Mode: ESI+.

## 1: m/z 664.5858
175.1496, 1%; 219.1719, 3%; 235.2077, 1%; 263.2356, 2%; 291.2713, 5%; 337.2762, 28% C21H37O3+; 339.2861, 21%; 347.2980, 1%;
365.3077, 23% C23H41O3+; 367.3228, 24% C23H43O3+; 377.2503, 3%; 377.2673, 1%; 440.1987, 2%; 495.2630, 3%; 496.2671, 3%; 551.3116, 2%;
552.3271, 2%; 608.3777, 4%; 611.5066, 2%; 628.5866, 2%; 629.5472, 100%; 646.5675, 2%; 646.6129, 11%; 647.5381, 5%;
647.5606, 17% C41H75O5+ loss of NH3; 647.5897, 7%; 664.5848, 99% C41H78NO5+ (precursor)
Lipid: DG 38:3 (C41H74O5, [M+NH4]+). It comes off at 8.1 min.

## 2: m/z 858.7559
243.2085, 1%; 261.2204, 1%; 337.2722, 2%; 339.2885, 2% C21H39O3+; 537.4843, 1%; 549.4901, 1%; 559.4701, 11% C36H63O4+; 561.4863, 13% C36H65O4+;
563.5029, 11% C36H67O4+; 571.4745, 1%; 573.4877, 3% C37H65O4+; 575.5068, 2% C37H67O4+; 577.5181, 1% C37H69O4+; 585.4886, 2% C38H65O4+; 587.5051, 1% C38H67O4+; 589.5217, 1%;
599.5013, 7% C39H67O4+; 601.5183, 25% C39H69O4+; 603.5345, 3% C39H71O4+; 823.7098, 1%; 840.8163, 3%; 841.7223, 7%; 858.7523, 100% C54H100NO6+ (precursor)
Ion formula C54H100NO6+; adduct and structure open. Likely class: Glycerolipids. (p = 1.00). It comes off at 10.1 min.

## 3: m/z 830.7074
184.0721, 5%; 185.0783, 1%; 264.2651, 1%; 282.2767, 2%; 300.2878, 2%; 318.2966, 1%; 632.6333, 4% C42H82NO2+; 650.6442, 28% C42H84NO3+;
666.5367, 1%; 668.6540, 77% C42H86NO4+; 812.6968, 4% C48H94NO8+ loss of H2O; 822.6818, 1%; 822.7146, 1%; 823.7135, 1%; 830.7032, 100% C48H96NO9+ (precursor)
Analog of HexCer 42:1;O4; mass difference -13.9793, +H2 -O. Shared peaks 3, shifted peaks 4. Formula C48H95NO9, [M+H]+. Reads as a carbonyl reduced to CH2. The formula is firmer than the structure. It comes off at 8.1 min.

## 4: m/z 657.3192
395.0904, 1%; 396.0998, 1%; 526.1773, 1%; 527.1730, 2%; 528.1916, 4% C30H30ClF3NO2+; 581.2430, 4%; 582.2534, 2%; 583.2425, 8% C32H35ClF3N4O+ loss of C4H10O;
584.2529, 25% C34H38ClF3NO2+ loss of C2H7N3; 637.3044, 7%; 638.2951, 2%; 638.3179, 2%; 639.3115, 6% C36H43ClF3N4O+ loss of H2O; 640.3140, 100% C36H44ClF3N4O+•
Formula only (level 4): C36H44ClF3N4O2, [M+H]+. It comes off at 2.7 min.

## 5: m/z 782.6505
184.0731, 6%; 250.2516, 1%; 262.2527, 22% C18H32N+; 264.2693, 2%; 280.2635, 2%; 572.5759, 2%; 584.5756, 11%; 586.5908, 2%;
602.5861, 44% C40H76NO2+; 620.5964, 6%; 641.5839, 3%; 723.4960, 1%; 764.6382, 100% C46H86NO7+ loss of H2O; 782.6438, 75% C46H88NO8+ (precursor)
Tentative: HexCer 18:2;O2/22:0 (C46H87NO8, [M+H]+). Class: hexosylceramide. It comes off at 7.5 min.

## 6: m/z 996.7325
184.0672, 1%; 282.2707, 1%; 291.2318, 1%; 304.0271, 1%; 347.2540, 1%; 655.4907, 2%; 655.5181, 1%; 671.4806, 5%;
815.7053, 2% C51H93NO6+•; 832.5549, 1%; 833.5421, 1%; 877.5585, 1%; 877.5854, 1%; 914.6614, 1%; 936.6567, 16%; 961.7081, 3%;
979.7291, 15% C54H102NNaO12+•; 996.7366, 100% C54H103NNaO13+ (precursor)
Lipid Hex2Cer 42:1;O2 (C54H103NO13, [M+Na]+); chains and positions are not fixed. Another ion of the same compound would help confirm this. (p = 0.93). It comes off at 8.1 min.

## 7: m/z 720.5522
124.9989, 2%; 184.0736, 100% C5H15NO4P+; 185.0769, 35%; 186.0781, 27%; 187.0807, 4%; 702.5925, 4%
Fragments are those of a phosphatidylcholine. Mass fits PC 31:0, C39H78NO8P, as [M+H]+. It comes off at 6.1 min.

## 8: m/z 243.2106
67.0574, 2%; 79.0564, 2%; 81.0712, 4%; 88.1110, 2%; 91.0538, 4% C7H7+; 93.0698, 2% C7H9+; 95.0853, 5% C7H11+; 105.0716, 4%;
107.0864, 2% C8H11+; 109.1007, 3% C8H13+; 117.0706, 1% C9H9+; 119.0867, 4% C9H11+; 121.1006, 3% C9H13+; 131.0875, 2%; 133.1004, 7%; 135.1170, 7% C10H15+;
142.0852, 2%; 142.1271, 1%; 145.1017, 2% C11H13+ loss of C7H14; 147.1167, 12% C11H15+ loss of C7H12; 149.1331, 4% C11H17+ loss of C7H10; 158.1152, 2%; 159.1180, 3% C12H15+ loss of C6H12; 161.1319, 13% C12H17+ loss of C6H10;
164.9894, 1%; 173.1340, 3% C13H17+ loss of C5H10; 175.1470, 1%; 184.0915, 1%; 186.1253, 1%; 187.1491, 7% C14H19+ loss of C4H8; 189.1625, 1%; 201.1225, 2%;
201.1601, 2%; 215.1761, 1%; 226.1354, 1%; 243.2106, 100% C18H27+ (precursor)
Ion formula C18H27+; adduct and structure open. (p = 1.00). It comes off at 10.7 min.

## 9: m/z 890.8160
88.1143, 20%; 264.2677, 8% C18H34N+; 575.4989, 11%; 577.5192, 42% C37H69O4+; 579.5372, 100% C37H71O4+; 586.5812, 3%; 586.6131, 5%; 591.4829, 3%;
591.5065, 5%; 603.5250, 18% C38H69NO4+•; 617.5099, 8%; 872.8349, 7%; 873.7523, 29%
C56H108NO6+; most likely C56H104O6 as [M+NH4]+. No structure assigned. Likely class: Glycerolipids. (p = 0.95). It comes off at 10.2 min.

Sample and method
Organism: Homo sapiens
Material: plasma
Treatment: peak exercise
Method: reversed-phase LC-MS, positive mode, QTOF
Clinical group: healthy control
Data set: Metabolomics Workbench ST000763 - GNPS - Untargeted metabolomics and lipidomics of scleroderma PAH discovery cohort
